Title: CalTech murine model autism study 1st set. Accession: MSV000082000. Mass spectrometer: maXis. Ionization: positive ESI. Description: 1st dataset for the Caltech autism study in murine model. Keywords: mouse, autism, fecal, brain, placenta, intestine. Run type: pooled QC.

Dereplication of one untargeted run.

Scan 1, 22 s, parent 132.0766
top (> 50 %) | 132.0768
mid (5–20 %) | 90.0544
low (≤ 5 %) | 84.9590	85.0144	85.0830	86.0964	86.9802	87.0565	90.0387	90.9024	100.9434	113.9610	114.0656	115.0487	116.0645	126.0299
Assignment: Ion C4H10N3O2+, likely [M+H]+ of C4H9N3O2; structure open. Class: Carboxylic acids and derivatives. Estimated probability 0.97.
Ranked candidates for C4H9N3O2 [M+H]+: Creatine, CN(CC(=O)O)C(=N)N 0.43 | not listed 0.57
Annotated peaks: m/z 90.0544 C3H8NO2+ (CH2N2 lost) | m/z 114.0656 C4H8N3O+ (H2O lost) | m/z 115.0487 C4H7N2O2+ (NH3 lost) | m/z 132.0768 precursor

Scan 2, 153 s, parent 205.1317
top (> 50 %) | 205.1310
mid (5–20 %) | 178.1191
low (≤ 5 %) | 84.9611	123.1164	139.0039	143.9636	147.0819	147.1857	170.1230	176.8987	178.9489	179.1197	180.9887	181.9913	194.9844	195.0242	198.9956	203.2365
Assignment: Ion C10H18N2NaO+, likely [M+Na]+ of C10H18N2O; structure open. Another ion of the same compound would help confirm this. Estimated probability 0.92.
Annotated peaks: m/z 123.1164 C9H15+ (CH3N2NaO lost) | m/z 178.1191 C9H17NNaO+ (HCN lost) | m/z 205.1310 precursor

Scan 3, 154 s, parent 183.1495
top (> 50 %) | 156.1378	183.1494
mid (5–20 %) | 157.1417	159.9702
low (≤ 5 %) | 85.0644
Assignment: Ion C10H19N2O+, likely [M+H]+ of C10H18N2O; structure open. Estimated probability 0.99.
Annotated peaks: m/z 156.1378 C9H18NO+ (HCN lost) | m/z 183.1494 precursor

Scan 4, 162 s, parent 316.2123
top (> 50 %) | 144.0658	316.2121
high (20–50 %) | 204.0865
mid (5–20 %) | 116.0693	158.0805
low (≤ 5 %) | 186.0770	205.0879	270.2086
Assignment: Ion C16H30NO5+, likely [M+H]+ of C16H29NO5; structure open. Class: Carboxylic acids and derivatives. Estimated probability 0.98.
Annotated peaks: m/z 116.0693 C5H10NO2+ | m/z 144.0658 C6H10NO3+ (C10H20O2 lost) | m/z 158.0805 C7H12NO3+ (C9H18O2 lost) | m/z 204.0865 C8H14NO5+ (C8H16 lost) | m/z 316.2121 precursor
